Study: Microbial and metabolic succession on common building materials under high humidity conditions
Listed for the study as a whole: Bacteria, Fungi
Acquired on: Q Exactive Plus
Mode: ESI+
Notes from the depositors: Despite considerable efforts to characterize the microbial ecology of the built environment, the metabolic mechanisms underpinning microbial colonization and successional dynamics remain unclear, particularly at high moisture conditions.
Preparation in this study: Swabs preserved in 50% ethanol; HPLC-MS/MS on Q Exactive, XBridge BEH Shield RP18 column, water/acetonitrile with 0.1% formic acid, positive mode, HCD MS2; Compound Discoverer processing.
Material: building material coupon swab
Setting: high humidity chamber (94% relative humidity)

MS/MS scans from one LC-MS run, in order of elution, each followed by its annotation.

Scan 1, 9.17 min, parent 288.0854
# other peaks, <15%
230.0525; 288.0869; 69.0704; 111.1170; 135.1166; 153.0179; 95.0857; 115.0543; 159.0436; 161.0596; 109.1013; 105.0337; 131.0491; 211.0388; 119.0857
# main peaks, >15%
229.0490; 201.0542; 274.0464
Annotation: Ion C15H14NO5+, likely [M+NH4]+ of C15H10O5; structure open.

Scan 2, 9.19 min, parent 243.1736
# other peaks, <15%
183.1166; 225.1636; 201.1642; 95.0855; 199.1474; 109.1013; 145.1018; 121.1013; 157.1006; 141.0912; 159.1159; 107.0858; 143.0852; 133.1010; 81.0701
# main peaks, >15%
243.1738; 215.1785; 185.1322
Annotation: The ion is C17H23O+.

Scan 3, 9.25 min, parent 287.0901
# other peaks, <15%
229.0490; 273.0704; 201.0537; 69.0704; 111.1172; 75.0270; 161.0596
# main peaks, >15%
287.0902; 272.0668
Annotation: Ion C16H15O5+, likely [M+H]+ of C16H14O5; structure open.

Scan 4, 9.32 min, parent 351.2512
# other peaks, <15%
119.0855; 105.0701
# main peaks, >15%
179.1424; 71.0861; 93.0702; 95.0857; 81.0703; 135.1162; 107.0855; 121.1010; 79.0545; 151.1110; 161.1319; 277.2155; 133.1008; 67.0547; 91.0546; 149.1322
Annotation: The ion is C21H35O4+.

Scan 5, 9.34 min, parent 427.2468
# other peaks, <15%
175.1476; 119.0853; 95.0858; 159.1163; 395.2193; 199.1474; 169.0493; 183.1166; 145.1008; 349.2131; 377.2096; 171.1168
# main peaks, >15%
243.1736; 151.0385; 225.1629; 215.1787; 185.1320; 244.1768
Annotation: The ion is C26H35O5+.

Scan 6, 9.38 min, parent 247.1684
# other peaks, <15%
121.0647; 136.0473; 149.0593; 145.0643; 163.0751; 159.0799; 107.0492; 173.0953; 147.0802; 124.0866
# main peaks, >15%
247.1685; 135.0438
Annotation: The ion is C16H23O2+.

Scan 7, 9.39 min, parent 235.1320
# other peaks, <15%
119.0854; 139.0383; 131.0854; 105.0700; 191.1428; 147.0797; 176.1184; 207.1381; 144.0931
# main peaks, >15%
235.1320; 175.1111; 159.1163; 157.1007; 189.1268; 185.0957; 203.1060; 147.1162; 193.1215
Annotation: The ion is C14H19O3+.

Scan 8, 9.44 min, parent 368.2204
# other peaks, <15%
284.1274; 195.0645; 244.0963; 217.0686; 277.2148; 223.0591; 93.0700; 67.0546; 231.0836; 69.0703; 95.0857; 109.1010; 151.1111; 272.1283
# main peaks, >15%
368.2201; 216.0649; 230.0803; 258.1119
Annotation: The ion is C23H30NO3+.

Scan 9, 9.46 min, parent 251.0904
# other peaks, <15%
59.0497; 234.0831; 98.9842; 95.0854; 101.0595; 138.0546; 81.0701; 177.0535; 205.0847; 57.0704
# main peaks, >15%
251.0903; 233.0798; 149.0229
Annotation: Ion C13H15O5+, likely [M+H]+ of C13H14O5; structure open.
Structure candidates for C13H14O5 [M+H]+, most likely first: Citrinin, CC1=c2c(C)c(O)c(C(=O)O)c(O)c2=COC1C (29%) | 4-(1,3-benzodioxol-5-yl)-3,3-dimethyl-4-oxobutanoic acid, CC(C)(CC(=O)O)C(=O)c1ccc2c(c1)OCO2 (5%) | 4-(1,3-benzodioxol-5-yl)-2,3-dimethyl-4-oxobutanoic acid, CC(C(=O)O)C(C)C(=O)c1ccc2c(c1)OCO2 (5%) | 4-(1,3-benzodioxol-5-yl)-2,2-dimethyl-4-oxobutanoic acid, CC(C)(CC(=O)c1ccc2c(c1)OCO2)C(=O)O (5%) | other (56%)

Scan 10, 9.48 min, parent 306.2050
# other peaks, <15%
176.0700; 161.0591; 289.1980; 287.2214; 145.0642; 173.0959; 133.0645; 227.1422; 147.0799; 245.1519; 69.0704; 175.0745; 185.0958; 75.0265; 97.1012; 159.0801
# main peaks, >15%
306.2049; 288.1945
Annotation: Ion C18H28NO3+, likely [M+H]+ of C18H27NO3; structure open.

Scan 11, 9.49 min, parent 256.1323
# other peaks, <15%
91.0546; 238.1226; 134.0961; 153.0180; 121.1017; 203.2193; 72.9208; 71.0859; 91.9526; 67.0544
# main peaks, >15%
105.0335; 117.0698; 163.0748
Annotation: Ion C16H18NO2+, likely [M+H]+ of C16H17NO2; structure open.

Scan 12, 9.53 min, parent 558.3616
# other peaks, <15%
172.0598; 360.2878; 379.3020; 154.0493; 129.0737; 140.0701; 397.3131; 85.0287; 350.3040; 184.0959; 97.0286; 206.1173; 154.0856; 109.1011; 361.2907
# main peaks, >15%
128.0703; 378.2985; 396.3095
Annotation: Ion C29H52NO9+, likely [M+H]+ of C29H51NO9; structure open.
Structure candidates for C29H51NO9 [M+H]+, most likely first: Epicoccamide, CC(CCCCCCCCCCCCCCOC1OC(CO)C(O)C(O)C1O)C(O)=C1C(=O)C(C)N(C)C1=O (30%) | other (70%)

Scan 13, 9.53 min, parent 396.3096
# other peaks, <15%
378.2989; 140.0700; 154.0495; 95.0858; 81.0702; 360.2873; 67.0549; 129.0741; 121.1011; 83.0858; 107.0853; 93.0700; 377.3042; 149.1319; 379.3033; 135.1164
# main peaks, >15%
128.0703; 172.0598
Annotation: The ion is C23H42NO4+. Possibly an in-source product of 12.

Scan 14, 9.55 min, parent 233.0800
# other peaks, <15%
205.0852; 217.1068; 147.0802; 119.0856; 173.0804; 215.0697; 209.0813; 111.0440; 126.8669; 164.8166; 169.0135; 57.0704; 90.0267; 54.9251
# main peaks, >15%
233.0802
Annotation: The ion is C13H13O4+.
Structure candidates, most likely first: Citrinin, CC1=C2C(=COC(C)C2C)C(=O)C(C(=O)O)=C1O as [M+H-H2O]+ (29%) | 4-ethyl-7-hydroxy-3-methyl-2-oxochromene-8-carbaldehyde, CCc1c(C)c(=O)oc2c(C=O)c(O)ccc12 as [M+H]+ (7%) | other (64%)

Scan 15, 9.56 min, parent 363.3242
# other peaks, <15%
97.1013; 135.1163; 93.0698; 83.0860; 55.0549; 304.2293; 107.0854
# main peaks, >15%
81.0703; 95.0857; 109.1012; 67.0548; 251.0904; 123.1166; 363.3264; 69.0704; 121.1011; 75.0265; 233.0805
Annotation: The ion is C24H43O2+.

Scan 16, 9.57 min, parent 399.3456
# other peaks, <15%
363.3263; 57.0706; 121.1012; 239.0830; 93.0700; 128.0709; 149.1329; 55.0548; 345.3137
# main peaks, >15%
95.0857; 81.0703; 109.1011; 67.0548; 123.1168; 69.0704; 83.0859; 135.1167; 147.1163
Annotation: Level 3: related to the [M+H]+ ion of 8-hydroxy-8-(3-octyloxiran-2-yl)octanoic acid, CCCCCCCCC1OC1C(O)CCCCCCC(=O)O, with +C6H12 (+84.0939 Da). Ion C24H47O4+, neutral C24H46O4. The link is tentative.

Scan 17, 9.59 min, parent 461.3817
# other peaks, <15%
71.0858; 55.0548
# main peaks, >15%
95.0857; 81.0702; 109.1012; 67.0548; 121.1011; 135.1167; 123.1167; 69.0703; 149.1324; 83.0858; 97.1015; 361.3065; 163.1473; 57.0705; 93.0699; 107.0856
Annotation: Ion C26H53O6+, likely [M+H]+ of C26H52O6; structure open.
Structure candidates for C26H52O6 [M+H]+, most likely first: CCCCCCCCCC(O)C(O)CCC(O)C(O)CCCCCCCCCCC(=O)O (in silico) (9%) | 2,16,17,21-tetrahydroxyhexacosanoic acid, CCCCCC(O)CCCC(O)C(O)CCCCCCCCCCCCCC(O)C(=O)O (5%) | other (86%)

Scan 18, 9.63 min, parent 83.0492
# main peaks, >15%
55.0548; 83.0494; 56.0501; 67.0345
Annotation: The ion is C5H7O+. May be an in-source fragment.

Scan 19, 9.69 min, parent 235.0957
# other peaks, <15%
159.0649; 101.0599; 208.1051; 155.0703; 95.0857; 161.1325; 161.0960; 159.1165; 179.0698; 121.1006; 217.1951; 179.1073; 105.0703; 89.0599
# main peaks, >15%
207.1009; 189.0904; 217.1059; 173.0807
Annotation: The ion is C13H15O4+.

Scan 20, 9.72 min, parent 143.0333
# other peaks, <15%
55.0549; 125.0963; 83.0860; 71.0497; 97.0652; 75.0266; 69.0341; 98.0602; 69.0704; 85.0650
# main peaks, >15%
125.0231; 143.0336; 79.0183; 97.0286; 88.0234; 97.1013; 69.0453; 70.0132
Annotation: Ion C6H7O4+, likely [M+H]+ of C6H6O4; structure open.
Structure candidates for C6H6O4 [M+H]+, most likely first: 5-hydroxymethyl-2-furancarboxylic acid, O=C(O)c1ccc(CO)o1 (35%) | other (65%)

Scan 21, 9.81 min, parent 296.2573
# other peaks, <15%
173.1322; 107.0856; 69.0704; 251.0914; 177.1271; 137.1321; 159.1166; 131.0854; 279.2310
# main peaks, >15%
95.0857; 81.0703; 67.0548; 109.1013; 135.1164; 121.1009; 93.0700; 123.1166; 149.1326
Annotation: The ion is C18H34NO2+.

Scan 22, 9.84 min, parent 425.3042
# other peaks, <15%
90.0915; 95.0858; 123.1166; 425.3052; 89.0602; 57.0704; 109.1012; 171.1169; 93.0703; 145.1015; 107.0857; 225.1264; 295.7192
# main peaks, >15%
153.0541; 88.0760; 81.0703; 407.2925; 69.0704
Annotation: Best ion formula, uncertain: C28H41O3+.

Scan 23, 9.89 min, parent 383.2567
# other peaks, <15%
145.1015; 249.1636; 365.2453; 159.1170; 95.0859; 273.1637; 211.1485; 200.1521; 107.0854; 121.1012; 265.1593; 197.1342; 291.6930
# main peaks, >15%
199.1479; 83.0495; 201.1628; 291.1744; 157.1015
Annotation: The ion is C25H35O3+.

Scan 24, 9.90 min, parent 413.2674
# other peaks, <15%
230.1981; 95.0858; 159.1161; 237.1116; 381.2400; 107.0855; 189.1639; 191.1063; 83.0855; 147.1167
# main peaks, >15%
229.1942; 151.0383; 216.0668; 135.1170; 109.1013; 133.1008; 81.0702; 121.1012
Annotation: The ion is C26H37O4+.

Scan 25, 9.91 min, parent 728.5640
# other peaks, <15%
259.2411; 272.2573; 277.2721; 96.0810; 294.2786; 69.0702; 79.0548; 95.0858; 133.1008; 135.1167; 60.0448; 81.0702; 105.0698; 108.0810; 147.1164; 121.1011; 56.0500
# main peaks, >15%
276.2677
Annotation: Lipid HexCer 35:2;O3 (C41H77NO9, [M+H]+); chains and positions are not fixed.

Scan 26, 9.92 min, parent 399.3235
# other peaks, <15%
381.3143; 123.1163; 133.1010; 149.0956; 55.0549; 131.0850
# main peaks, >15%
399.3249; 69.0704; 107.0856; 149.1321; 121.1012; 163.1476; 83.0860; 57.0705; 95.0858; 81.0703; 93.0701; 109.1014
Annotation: The ion is C27H43O2+.
Structure candidates, most likely first: Calcitriol, C=C1C(=CC=C2CCCC3(C)C2CCC3C(C)CCCC(C)(C)O)CC(O)CC1O as [M+H-H2O]+ (11%) | CC(C)C(C)C=CC(C)C1CCC2C(=CC=C3CC(O)CCC3=O)CCCC21C as [M+H]+ (7%) | CC1=C(C=CC2=CCCC3(C)C2CCC3C(C)CCCC(C)C)CC(O)CC1=O as [M+H]+ (6%) | C=C1CCC(O)C(O)C1=CC=C1CCCC2(C)C1CCC2C(C)CCCC(C)(C)O as [M+H-H2O]+ (5%) | other (71%)

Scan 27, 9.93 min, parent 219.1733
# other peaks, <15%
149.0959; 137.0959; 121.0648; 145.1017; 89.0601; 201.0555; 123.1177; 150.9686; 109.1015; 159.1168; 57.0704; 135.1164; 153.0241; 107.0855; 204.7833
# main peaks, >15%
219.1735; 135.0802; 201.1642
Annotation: The ion is C15H23O+.

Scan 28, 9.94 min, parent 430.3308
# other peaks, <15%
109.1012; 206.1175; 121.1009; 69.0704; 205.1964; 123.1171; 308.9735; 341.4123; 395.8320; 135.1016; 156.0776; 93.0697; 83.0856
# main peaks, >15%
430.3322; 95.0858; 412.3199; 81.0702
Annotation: The ion is C27H44NO3+.

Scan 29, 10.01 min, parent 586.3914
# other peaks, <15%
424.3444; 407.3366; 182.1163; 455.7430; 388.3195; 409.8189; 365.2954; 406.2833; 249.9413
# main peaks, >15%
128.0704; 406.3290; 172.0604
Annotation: Ion C31H56NO9+, likely [M+H]+ of C31H55NO9; structure open.
Structure candidates for C31H55NO9 [M+H]+, most likely first: epicoccamide D, CC(CCCCCCCCCCCCCCCCOC1OC(CO)C(O)C(O)C1O)C(O)=C1C(=O)C(C)N(C)C1=O (41%) | other (59%)
